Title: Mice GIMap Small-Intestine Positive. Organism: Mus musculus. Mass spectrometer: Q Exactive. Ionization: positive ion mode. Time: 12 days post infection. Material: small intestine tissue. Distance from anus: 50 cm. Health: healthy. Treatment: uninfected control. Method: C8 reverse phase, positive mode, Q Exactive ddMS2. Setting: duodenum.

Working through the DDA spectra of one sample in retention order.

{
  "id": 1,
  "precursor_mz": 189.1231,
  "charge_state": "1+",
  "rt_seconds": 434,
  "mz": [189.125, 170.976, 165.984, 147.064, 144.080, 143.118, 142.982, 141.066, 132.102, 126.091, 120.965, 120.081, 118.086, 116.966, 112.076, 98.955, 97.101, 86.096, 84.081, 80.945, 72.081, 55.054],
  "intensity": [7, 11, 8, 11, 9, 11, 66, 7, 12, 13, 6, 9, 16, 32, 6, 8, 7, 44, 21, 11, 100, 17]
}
Ion C8H17N2O3+, likely [M+H]+ of C8H16N2O3; structure open. Confidence 0.92.
Peak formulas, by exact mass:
- 55.054 C4H7+
- 72.081 C4H10N+
- 84.081 C5H10N+
- 86.096 C5H12N+
- 97.101 C7H13+ (loss of CH4N2O3)
- 112.076 C6H10NO+ (loss of C2H7NO2)
- 118.086 C5H12NO2+ (loss of C3H5NO)
- 126.091 C7H12NO+ (loss of CH5NO2)
- 132.102 C6H14NO2+ (loss of C2H3NO)
- 141.066 C6H9N2O2+ (loss of C2H8O)
- 143.118 C7H15N2O+ (loss of CH2O2)

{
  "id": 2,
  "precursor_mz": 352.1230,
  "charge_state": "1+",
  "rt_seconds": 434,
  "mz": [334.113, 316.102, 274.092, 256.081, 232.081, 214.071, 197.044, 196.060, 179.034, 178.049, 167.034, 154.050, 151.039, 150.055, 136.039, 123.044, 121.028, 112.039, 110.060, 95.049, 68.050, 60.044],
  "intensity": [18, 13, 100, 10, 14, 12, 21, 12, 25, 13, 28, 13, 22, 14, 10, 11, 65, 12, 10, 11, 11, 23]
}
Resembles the [M+H]+ spectrum of Aceneuramic acid (CC(=O)NC(C(O)CC(=O)C(=O)O)C(O)C(O)C(O)CO, m/z 310.1133); the precursor differs by +C2H2O. Ion C13H22NO10+, neutral C13H21NO10. The formula is firmer than the structure.
Peak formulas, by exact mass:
- 60.044 C2H6NO+
- 68.050 C4H6N+
- 95.049 C6H7O+
- 110.060 C6H8NO+
- 112.039 C5H6NO2+
- 121.028 C7H5O2+
- 123.044 C7H7O2+
- 136.039 C7H6NO2+
- 150.055 C8H8NO2+
- 151.039 C8H7O3+
- 154.050 C7H8NO3+
- 167.034 C8H7O4+
- 178.049 C9H8NO3+
- 179.034 C9H7O4+
- 214.071 C9H12NO5+
- 232.081 C9H14NO6+
- 256.081 C11H14NO6+ (loss of C2H8O4)
- 274.092 C11H16NO7+ (loss of C2H6O3)
- 316.102 C13H18NO8+ (loss of 2 H2O)
- 334.113 C13H20NO9+ (loss of H2O)

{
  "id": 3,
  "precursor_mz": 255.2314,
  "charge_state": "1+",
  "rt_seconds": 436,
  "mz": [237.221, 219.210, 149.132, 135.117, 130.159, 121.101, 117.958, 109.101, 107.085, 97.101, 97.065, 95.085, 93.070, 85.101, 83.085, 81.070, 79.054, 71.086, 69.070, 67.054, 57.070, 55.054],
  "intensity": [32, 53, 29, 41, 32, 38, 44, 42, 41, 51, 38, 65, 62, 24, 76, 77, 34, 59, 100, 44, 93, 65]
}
Lipid FA 16:1 (C16H30O2, [M+H]+), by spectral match.
Peak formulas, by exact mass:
- 55.054 C4H7+
- 57.070 C4H9+
- 67.054 C5H7+
- 69.070 C5H9+
- 71.086 C5H11+
- 79.054 C6H7+
- 81.070 C6H9+
- 83.085 C6H11+
- 85.101 C6H13+
- 93.070 C7H9+
- 95.085 C7H11+
- 97.065 C6H9O+
- 97.101 C7H13+
- 107.085 C8H11+
- 109.101 C8H13+
- 121.101 C9H13+
- 135.117 C10H15+
- 219.210 C16H27+ (loss of 2 H2O)

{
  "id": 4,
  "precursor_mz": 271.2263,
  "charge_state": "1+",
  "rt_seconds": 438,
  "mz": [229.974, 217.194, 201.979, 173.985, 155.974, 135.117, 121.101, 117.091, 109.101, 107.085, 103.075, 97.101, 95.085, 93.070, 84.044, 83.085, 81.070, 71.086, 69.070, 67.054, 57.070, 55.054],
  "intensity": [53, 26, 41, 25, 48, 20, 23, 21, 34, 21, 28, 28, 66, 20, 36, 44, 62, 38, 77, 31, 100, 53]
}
Composition C16H31O3+; not identified further. Confidence 0.99.
Peak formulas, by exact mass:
- 55.054 C4H7+
- 57.070 C4H9+
- 67.054 C5H7+
- 69.070 C5H9+
- 71.086 C5H11+
- 81.070 C6H9+
- 83.085 C6H11+
- 93.070 C7H9+
- 95.085 C7H11+
- 97.101 C7H13+
- 103.075 C5H11O2+
- 107.085 C8H11+
- 109.101 C8H13+
- 117.091 C6H13O2+
- 121.101 C9H13+
- 135.117 C10H15+
- 217.194 C16H25+ (loss of 3 H2O)

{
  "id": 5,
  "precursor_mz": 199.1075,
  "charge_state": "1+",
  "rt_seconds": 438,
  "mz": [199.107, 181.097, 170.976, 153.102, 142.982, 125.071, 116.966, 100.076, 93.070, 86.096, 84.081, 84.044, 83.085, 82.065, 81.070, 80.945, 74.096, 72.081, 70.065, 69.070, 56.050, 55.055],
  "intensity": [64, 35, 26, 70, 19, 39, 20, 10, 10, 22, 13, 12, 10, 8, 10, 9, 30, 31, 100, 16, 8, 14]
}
Ion C9H15N2O3+, likely [M+H]+ of C9H14N2O3; structure open. Confidence 0.94.
Peak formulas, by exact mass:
- 55.055 C4H7+
- 56.050 C3H6N+
- 69.070 C5H9+
- 70.065 C4H8N+
- 72.081 C4H10N+
- 74.096 C4H12N+
- 81.070 C6H9+
- 82.065 C5H8N+
- 83.085 C6H11+
- 84.044 C4H6NO+
- 84.081 C5H10N+
- 86.096 C5H12N+
- 93.070 C7H9+
- 100.076 C5H10NO+ (loss of C4H5NO2)
- 125.071 C6H9N2O+ (loss of C3H6O2)
- 153.102 C8H13N2O+ (loss of CH2O2)
- 181.097 C9H13N2O2+ (loss of H2O)
- 199.107 C9H15N2O3+ (precursor)
Chance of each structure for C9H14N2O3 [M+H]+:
- O=C1NC(CCO)C(=O)N2CCCC12 (45%)
- not listed (55%)

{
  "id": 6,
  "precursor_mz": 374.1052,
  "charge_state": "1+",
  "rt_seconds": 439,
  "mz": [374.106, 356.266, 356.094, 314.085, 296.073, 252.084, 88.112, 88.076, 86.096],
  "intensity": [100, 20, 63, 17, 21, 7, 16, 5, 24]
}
Ion C13H21NNaO10+, likely [M+Na]+ of C13H21NO10; structure open. Confidence 0.94.
Peak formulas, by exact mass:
- 86.096 C5H12N+
- 88.076 C4H10NO+
- 88.112 C5H14N+
- 252.084 C10H15NNaO5+
- 296.073 C11H15NNaO7+ (loss of C2H6O3)
- 356.094 C13H19NNaO9+ (loss of H2O)
- 374.106 C13H21NNaO10+ (precursor)
Chance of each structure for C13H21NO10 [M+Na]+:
- N-Acetyl-9-O-acetylneuraminic acid, CC(=O)NC1C(O)CC(O)(C(=O)O)OC1C(O)C(O)COC(C)=O (12%)
- CC(=O)NC1C(OC(C)=O)CC(O)(C(=O)O)OC1C(O)C(O)CO (12%)
- 7-O-Acetyl-N-acetylneuraminic acid, CC(=O)NC1C(O)CC(O)(C(=O)O)OC1C(OC(C)=O)C(O)CO (8%)
- CC(=O)N(C(C)=O)C1C(O)CC(O)(C(=O)O)OC1C(O)C(O)CO (4%)
- CC(=O)NC1C(O)CC(O)(C(=O)O)OC1C(O)C(CO)OC(C)=O (3%)
- not listed (61%)

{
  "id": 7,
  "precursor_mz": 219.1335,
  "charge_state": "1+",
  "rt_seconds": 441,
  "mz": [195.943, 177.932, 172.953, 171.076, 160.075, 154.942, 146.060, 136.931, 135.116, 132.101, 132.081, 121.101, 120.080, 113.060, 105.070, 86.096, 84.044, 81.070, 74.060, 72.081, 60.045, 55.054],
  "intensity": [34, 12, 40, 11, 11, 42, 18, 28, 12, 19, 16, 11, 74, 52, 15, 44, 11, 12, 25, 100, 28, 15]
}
Ion C9H19N2O4+, likely [M+H]+ of C9H18N2O4; structure open. Confidence 0.99.
Peak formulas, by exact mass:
- 55.054 C4H7+
- 60.045 C2H6NO+
- 72.081 C4H10N+
- 74.060 C3H8NO+
- 81.070 C6H9+
- 84.044 C4H6NO+
- 86.096 C5H12N+
- 105.070 C8H9+
- 113.060 C6H9O2+
- 120.080 C8H10N+ (loss of CH9NO4)
- 132.101 C6H14NO2+ (loss of C3H5NO2)
- 171.076 C7H11N2O3+ (loss of C2H8O)

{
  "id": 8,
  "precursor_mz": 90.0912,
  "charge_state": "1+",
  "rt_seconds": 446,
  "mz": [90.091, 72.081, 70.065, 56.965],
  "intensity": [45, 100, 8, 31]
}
Ion C4H12NO+, likely [M+H]+ of C4H11NO; structure open. Confidence 1.00.
Peak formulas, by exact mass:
- 72.081 C4H10N+ (loss of H2O)
- 90.091 C4H12NO+ (precursor)
Chance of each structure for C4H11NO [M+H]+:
- Dimethylethanolamine, CN(C)CCO (50%)
- not listed (50%)
